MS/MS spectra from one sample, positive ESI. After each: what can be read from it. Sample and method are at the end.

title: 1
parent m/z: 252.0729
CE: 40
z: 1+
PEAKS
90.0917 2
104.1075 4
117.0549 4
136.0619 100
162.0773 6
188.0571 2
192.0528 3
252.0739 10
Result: Likely formula C9H9N5O4 ([M+H]+, ion C9H10N5O4+). (p = 0.99). RT = 2.8 min.
Peak formulas, by exact mass: 136.0619: C5H6N5+; 162.0773: C7H8N5+ loss of C2H2O4; 252.0739: C9H10N5O4+ (precursor)
Possible structures for C9H9N5O4 [M+H]+ (probability): 43% 2-(6-aminopurin-9-yl)butanedioic acid, Nc1ncnc2c1ncn2C(CC(=O)O)C(=O)O; 33% 2-(9H-purin-6-ylamino)butanedioic acid, O=C(O)CC(Nc1ncnc2[nH]cnc12)C(=O)O; 24% other

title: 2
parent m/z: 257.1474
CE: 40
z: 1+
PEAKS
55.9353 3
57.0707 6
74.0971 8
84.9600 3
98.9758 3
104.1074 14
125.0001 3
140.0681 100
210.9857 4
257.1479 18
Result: Composition C10H22N2NaO4+; not identified further. (p = 0.97). RT = 2.7 min.
Peak formulas, by exact mass: 57.0707: C4H9+; 74.0971: C4H12N+; 104.1074: C5H14NO+; 140.0681: C5H11NNaO2+; 257.1479: C10H22N2NaO4+ (precursor)

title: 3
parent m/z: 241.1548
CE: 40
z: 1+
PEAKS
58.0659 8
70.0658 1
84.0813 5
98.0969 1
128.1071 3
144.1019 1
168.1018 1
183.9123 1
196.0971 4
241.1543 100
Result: Composition C12H21N2O3+; not identified further. (p = 1.00). RT = 2.5 min.
Peak formulas, by exact mass: 58.0659: C3H8N+; 70.0658: C4H8N+; 84.0813: C5H10N+; 98.0969: C6H12N+; 128.1071: C7H14NO+; 144.1019: C7H14NO2+ loss of C5H7NO; 168.1018: C9H14NO2+ loss of C3H7NO; 196.0971: C10H14NO3+ loss of C2H7N; 241.1543: C12H21N2O3+ (precursor)
Possible structures (probability): 30% N,N-dimethyl-prolyl-proline, C[N+]1(C)CCCC1C(=O)N1CCCC1C(=O)O as [M]+; 3% CN(C)CCC=CC(=O)N1CCCC1C(=O)O as [M+H]+ (in silico); 67% other

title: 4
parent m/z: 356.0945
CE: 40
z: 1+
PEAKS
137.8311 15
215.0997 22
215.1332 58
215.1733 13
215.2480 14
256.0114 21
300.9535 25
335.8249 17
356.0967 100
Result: No annotation. RT = 2.8 min

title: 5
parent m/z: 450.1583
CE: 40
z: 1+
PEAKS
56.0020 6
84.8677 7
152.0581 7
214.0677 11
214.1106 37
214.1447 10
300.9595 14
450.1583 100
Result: Unknown. RT = 2.5 min

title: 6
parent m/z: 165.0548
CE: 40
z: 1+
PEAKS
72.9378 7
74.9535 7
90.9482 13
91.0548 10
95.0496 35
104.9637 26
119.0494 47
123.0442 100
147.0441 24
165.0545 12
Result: Composition C9H9O3+; not identified further. (p = 1.00). RT = 2.9 min.
Peak formulas, by exact mass: 91.0548: C7H7+ loss of C2H2O3; 95.0496: C6H7O+ loss of C3H2O2; 119.0494: C8H7O+ loss of CH2O2; 123.0442: C7H7O2+ loss of C2H2O; 147.0441: C9H7O2+ loss of H2O; 165.0545: C9H9O3+ (precursor)

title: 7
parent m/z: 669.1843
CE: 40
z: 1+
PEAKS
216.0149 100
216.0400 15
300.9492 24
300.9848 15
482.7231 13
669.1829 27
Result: No confident match or formula. RT = 3.2 min

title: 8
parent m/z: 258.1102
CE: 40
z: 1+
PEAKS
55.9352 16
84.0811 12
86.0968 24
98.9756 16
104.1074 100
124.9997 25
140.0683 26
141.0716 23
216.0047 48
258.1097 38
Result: Composition C8H21NO6P+; not identified further. (p = 0.94). RT = 2.9 min.
Peak formulas, by exact mass: 84.0811: C5H10N+; 86.0968: C5H12N+; 104.1074: C5H14NO+; 124.9997: C2H6O4P+; 258.1097: C8H21NO6P+ (precursor)

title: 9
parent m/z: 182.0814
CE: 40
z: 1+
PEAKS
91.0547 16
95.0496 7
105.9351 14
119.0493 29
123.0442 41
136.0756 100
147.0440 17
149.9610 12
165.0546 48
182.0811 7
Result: Composition C9H12NO3+; not identified further. (p = 1.00). RT = 2.9 min.
Peak formulas, by exact mass: 91.0547: C7H7+ loss of C2H5NO3; 95.0496: C6H7O+ loss of C3H5NO2; 119.0493: C8H7O+ loss of CH5NO2; 123.0442: C7H7O2+ loss of C2H5NO; 136.0756: C8H10NO+ loss of CH2O2; 147.0440: C9H7O2+ loss of H2O + NH3; 165.0546: C9H9O3+ loss of NH3; 182.0811: C9H12NO3+ (precursor)

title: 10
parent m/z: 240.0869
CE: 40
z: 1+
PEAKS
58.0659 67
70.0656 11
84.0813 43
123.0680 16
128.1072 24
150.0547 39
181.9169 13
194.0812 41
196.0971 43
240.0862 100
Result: Best ion formula, uncertain: C11H14NO5+. (p = 0.84). RT = 2.9 min.
Peak formulas, by exact mass: 58.0659: C3H8N+; 70.0656: C4H8N+; 84.0813: C5H10N+; 123.0680: C7H9NO+•; 150.0547: C8H8NO2+ loss of C3H6O3; 194.0812: C10H12NO3+ loss of CH2O2; 196.0971: C10H14NO3+ loss of CO2; 240.0862: C11H14NO5+ (precursor)

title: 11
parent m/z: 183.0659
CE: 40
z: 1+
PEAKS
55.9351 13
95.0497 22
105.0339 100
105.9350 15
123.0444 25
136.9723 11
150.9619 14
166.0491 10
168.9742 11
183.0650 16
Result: Composition C9H11O4+; not identified further. (p = 0.92). RT = 3.1 min.
Peak formulas, by exact mass: 95.0497: C6H7O+ loss of C3H4O3; 105.0339: C7H5O+ loss of C2H6O3; 123.0444: C7H7O2+ loss of C2H4O2; 183.0650: C9H11O4+ (precursor)

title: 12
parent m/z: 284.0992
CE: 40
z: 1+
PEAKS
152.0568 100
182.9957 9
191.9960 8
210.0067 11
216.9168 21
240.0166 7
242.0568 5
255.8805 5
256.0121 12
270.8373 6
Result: Composition C10H14N5O5+; not identified further. (p = 0.92). RT = 2.9 min.
Peak formulas, by exact mass: 152.0568: C5H6N5O+
Possible structures for C10H13N5O5 [M+H]+ (probability): 16% Crotonoside, Nc1nc(O)nc2c1ncn2C1OC(CO)C(O)C1O; 12% Guanosine, Nc1nc2c(ncn2C2OC(CO)C(O)C2O)c(=O)[nH]1; 4% OCC1OC(n2cnc3c(NO)ncnc32)C(O)C1O; 68% other

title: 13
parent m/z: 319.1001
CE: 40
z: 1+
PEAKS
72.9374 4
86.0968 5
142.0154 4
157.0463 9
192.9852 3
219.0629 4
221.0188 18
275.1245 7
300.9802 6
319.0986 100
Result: Not annotated. RT = 2.9 min

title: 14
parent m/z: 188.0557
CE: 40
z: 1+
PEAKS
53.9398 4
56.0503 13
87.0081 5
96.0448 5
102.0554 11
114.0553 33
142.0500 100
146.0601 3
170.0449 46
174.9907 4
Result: Composition C7H10NO5+; not identified further. (p = 1.00). RT = 2.7 min.
Peak formulas, by exact mass: 56.0503: C3H6N+; 87.0081: C3H3O3+; 96.0448: C5H6NO+ loss of C2H4O4; 102.0554: C4H8NO2+ loss of C3H2O3; 114.0553: C5H8NO2+ loss of C2H2O3; 142.0500: C6H8NO3+ loss of CH2O2; 170.0449: C7H8NO4+ loss of H2O

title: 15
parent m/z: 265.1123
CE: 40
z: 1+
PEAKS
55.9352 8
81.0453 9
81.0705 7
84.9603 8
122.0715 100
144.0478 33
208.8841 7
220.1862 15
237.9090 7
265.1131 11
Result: Composition C12H17N4OS+; not identified further. (p = 0.98). RT = 2.6 min.
Peak formulas, by exact mass: 81.0453: C4H5N2+; 81.0705: C6H9+; 122.0715: C6H8N3+; 144.0478: C6H10NOS+; 265.1131: C12H17N4OS+ (precursor)

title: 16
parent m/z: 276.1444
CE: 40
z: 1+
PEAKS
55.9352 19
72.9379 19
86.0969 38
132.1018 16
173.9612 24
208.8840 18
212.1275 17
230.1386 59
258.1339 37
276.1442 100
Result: Composition C12H22NO6+; not identified further. (p = 0.98). RT = 2.9 min.
Peak formulas, by exact mass: 86.0969: C5H12N+; 132.1018: C6H14NO2+; 230.1386: C11H20NO4+ loss of CH2O2; 258.1339: C12H20NO5+ loss of H2O; 276.1442: C12H22NO6+ (precursor)

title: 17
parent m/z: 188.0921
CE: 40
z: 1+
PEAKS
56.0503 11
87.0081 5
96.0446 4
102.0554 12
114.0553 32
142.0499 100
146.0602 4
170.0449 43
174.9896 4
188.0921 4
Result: Composition C8H14NO4+; not identified further. Class: Carboxylic acids and derivatives. (p = 1.00). RT = 2.7 min.
Peak formulas, by exact mass: 56.0503: C3H6N+; 87.0081: C3H3O3+; 96.0446: C5H6NO+ loss of C3H8O3; 102.0554: C4H8NO2+ loss of C4H6O2; 114.0553: C5H8NO2+ loss of C3H6O2; 142.0499: C6H8NO3+ loss of C2H6O; 188.0921: C8H14NO4+ (precursor)

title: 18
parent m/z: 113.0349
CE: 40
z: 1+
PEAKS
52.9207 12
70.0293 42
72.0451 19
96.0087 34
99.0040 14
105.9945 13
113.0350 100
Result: Likely formula C4H4N2O2 ([M+H]+, ion C4H5N2O2+). (p = 0.99). RT = 2.4 min.
Peak formulas, by exact mass: 70.0293: C3H4NO+ loss of HNCO; 96.0087: C4H2NO2+ loss of NH3; 113.0350: C4H5N2O2+ (precursor)
Possible structures for C4H4N2O2 [M+H]+ (probability): 48% Uracil, O=c1cc[nH]c(=O)[nH]1; 52% other

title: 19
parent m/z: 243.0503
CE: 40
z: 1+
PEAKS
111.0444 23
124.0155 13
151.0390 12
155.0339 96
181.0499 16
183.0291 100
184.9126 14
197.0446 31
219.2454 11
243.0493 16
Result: Composition C10H11O7+; not identified further. (p = 0.95). RT = 2.6 min.
Peak formulas, by exact mass: 111.0444: C6H7O2+; 124.0155: C6H4O3+•; 151.0390: C8H7O3+ loss of C2H4O4; 155.0339: C7H7O4+ loss of C3H4O3; 181.0499: C9H9O4+ loss of CH2O3; 183.0291: C8H7O5+ loss of C2H4O2; 197.0446: C9H9O5+ loss of CH2O2; 243.0493: C10H11O7+ (precursor)

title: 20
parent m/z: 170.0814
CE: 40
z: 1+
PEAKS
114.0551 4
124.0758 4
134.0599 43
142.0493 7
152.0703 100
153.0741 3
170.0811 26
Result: Composition C8H12NO3+; not identified further. Possibly formed in the source. (p = 1.00). RT = 2.4 min.
Peak formulas, by exact mass: 114.0551: C5H8NO2+ loss of C3H4O; 134.0599: C8H8NO+ loss of 2 H2O; 142.0493: C6H8NO3+ loss of C2H4; 152.0703: C8H10NO2+ loss of H2O; 170.0811: C8H12NO3+ (precursor)

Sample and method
Organism or sample type: Triticum aestivum
Acquired on: Thermo Q Exactive HF-X Orbitrap
This injection: method: positive polarity, C18; strain: Zhoumai 22; material: grain; extract: 80% methanol; cultivar: ZM22; chromatography: Reversed phase; Thermo Hypersil GOLD C18 (100 x 2.1mm, 1.9um)
Study: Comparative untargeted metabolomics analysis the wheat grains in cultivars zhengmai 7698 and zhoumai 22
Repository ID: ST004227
